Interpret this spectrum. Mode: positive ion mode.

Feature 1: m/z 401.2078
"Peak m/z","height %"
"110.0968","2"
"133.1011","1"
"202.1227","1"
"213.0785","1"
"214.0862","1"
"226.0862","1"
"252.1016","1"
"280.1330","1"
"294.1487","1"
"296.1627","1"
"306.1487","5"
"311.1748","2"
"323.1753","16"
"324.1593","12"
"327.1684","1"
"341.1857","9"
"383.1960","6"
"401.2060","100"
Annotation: C22H29N2O5+; most likely C22H28N2O5 as [M+H]+. No structure assigned. Estimated probability 0.91. Retention time: 4.9 min.
Assigned peaks: 401.2060 C22H29N2O5+ precursor | 383.1960 C22H27N2O4+ loss of H2O | 341.1857 C20H25N2O3+ loss of C2H4O2 | 324.1593 C20H22NO3+ loss of C2H7NO2 | 323.1753 C20H23N2O2+ loss of C2H6O3 | 311.1748 C19H23N2O2+ loss of C3H6O3 | 306.1487 C20H20NO2+ loss of C2H9NO3 | 294.1487 C19H20NO2+ loss of C3H9NO3 | 280.1330 C18H18NO2+ loss of C4H11NO3 | 252.1016 C16H14NO2+ loss of C6H15NO3 | 226.0862 C14H12NO2+ loss of C8H17NO3 | 202.1227 C13H16NO+ loss of C9H13NO4 | 110.0968 C7H12N+

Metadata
Sample origin: Hedera canariensis
Acquired on: Orbitrap Fusion
Run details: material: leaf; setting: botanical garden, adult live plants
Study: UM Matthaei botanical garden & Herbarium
